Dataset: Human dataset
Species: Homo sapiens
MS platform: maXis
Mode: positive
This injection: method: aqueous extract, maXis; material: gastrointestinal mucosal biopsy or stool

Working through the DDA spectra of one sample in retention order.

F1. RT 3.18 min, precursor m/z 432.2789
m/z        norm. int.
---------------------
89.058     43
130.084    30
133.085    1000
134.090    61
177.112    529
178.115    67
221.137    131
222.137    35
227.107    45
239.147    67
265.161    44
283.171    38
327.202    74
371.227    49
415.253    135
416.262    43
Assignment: Nonaethylene glycol, OCCOCCOCCOCCOCCOCCOCCOCCOCCO or a close isomer (C18H38O10, [M+NH4]+). Class: Organooxygen compounds. Confidence 0.93.
Annotated peaks: 133.085: C6H13O3+ | 177.112: C8H17O4+ | 221.137: C10H21O5+ | 227.107: C15H15O2+ | 239.147: C10H23O6+ | 327.202: C14H31O8+ | 371.227: C16H35O9+ loss of C2H7NO | 415.253: C18H39O10+ loss of NH3
Possible structures for C18H38O10 [M+NH4]+ (probability): Nonaethylene glycol, OCCOCCOCCOCCOCCOCCOCCOCCOCCO (0.44) | not listed (0.56)

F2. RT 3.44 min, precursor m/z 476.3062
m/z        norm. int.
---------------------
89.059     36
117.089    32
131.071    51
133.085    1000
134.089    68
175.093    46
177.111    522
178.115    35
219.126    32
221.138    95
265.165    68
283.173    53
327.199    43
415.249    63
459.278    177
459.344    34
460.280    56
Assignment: decaethylene glycol, OCCOCCOCCOCCOCCOCCOCCOCCOCCOCCO or a close isomer (C20H42O11, [M+NH4]+). Confidence 0.92.
Annotated peaks: 131.071: C6H11O3+ | 133.085: C6H13O3+ | 177.111: C8H17O4+ | 221.138: C10H21O5+ | 283.173: C12H27O7+ | 327.199: C14H31O8+ | 459.278: C20H43O11+ loss of NH3
Possible structures for C20H42O11 [M+NH4]+ (probability): decaethylene glycol, OCCOCCOCCOCCOCCOCCOCCOCCOCCOCCO (0.42) | not listed (0.58)

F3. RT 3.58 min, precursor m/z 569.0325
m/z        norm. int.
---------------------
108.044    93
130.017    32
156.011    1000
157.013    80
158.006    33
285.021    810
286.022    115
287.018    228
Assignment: Composition C20H19Cl2N8O4S2+; not identified further. Class: Benzene and substituted derivatives. Confidence 1.00.
Annotated peaks: 108.044: C6H6NO+

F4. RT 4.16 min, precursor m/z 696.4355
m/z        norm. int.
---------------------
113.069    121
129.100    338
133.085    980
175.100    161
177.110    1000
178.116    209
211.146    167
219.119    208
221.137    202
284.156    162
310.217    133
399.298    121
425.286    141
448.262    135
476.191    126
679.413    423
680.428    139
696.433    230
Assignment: HO-PEG15-OH, OCCOCCOCCOCCOCCOCCOCCOCCOCCOCCOCCOCCOCCOCCOCCO; C30H62O16, [M+NH4]+. No standard was run. Class: Organooxygen compounds. Confidence 0.96.
Annotated peaks: 133.085: C6H13O3+ (*CCOCCOCCO) | 177.110: C8H17O4+ (*CCOCCOCCOCCO) | 211.146: C16H19+ | 221.137: C10H21O5+ (*CCOCCOCCOCCOCCO) | 310.217: C21H28NO+ | 679.413: C30H63O16+ loss of NH3 | 696.433: precursor
Possible structures for C30H62O16 [M+NH4]+ (probability): HO-PEG15-OH, OCCOCCOCCOCCOCCOCCOCCOCCOCCOCCOCCOCCOCCOCCOCCO (0.96) | not listed (0.04)

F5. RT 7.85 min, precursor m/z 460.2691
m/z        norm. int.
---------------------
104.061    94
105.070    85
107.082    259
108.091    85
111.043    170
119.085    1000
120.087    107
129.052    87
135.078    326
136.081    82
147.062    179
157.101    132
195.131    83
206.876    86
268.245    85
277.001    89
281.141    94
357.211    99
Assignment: Composition C26H38NO6+; not identified further. Confidence 0.91.
Annotated peaks: 105.070: C8H9+ | 111.043: C6H7O2+ | 119.085: C9H11+ | 157.101: C12H13+

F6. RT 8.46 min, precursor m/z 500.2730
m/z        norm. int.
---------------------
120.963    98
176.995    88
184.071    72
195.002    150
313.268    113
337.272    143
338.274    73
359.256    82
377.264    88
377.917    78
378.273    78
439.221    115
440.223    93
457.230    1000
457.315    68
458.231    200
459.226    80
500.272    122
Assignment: Composition C23H44NNaO7P+; not identified further. Class: Glycerophospholipids. Confidence 0.97.
Annotated peaks: 195.002: C3H9NaO6P+ | 359.256: C21H36NaO3+ | 377.264: C21H38NaO4+ | 439.221: C21H37NaO6P+ loss of C2H7NO | 457.230: C21H39NaO7P+ loss of C2H5N | 500.272: precursor

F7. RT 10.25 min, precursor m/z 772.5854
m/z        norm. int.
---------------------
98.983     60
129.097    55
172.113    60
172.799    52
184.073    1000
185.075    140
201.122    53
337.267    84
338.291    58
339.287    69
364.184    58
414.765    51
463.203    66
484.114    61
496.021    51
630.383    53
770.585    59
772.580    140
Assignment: Composition C43H83NO8P+; not identified further. Class: Glycerophospholipids. Confidence 0.98.
Annotated peaks: 98.983: H4O4P+ | 172.113: C12H14N+ | 184.073: C5H15NO4P+ | 339.287: C21H39O3+ | 772.580: precursor

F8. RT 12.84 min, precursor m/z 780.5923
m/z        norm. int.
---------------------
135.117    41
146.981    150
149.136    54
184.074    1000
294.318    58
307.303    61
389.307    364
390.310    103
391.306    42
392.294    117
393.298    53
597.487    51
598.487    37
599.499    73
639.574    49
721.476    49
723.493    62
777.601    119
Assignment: Composition C45H83NO7P+; not identified further. Class: Glycerophospholipids. Confidence 0.99.
Annotated peaks: 135.117: C10H15+ | 599.499: C39H67O4+ | 639.574: C43H75O3+

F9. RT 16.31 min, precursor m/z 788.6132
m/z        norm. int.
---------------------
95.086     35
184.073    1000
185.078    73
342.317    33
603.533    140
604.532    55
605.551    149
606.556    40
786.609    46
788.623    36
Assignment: Likely formula C44H86NO8P ([M+H]+, ion C44H87NO8P+). Class: Glycerophospholipids. Confidence 0.93.
Annotated peaks: 184.073: C5H15NO4P+ | 603.533: C39H71O4+ | 605.551: C39H73O4+ | 788.623: precursor
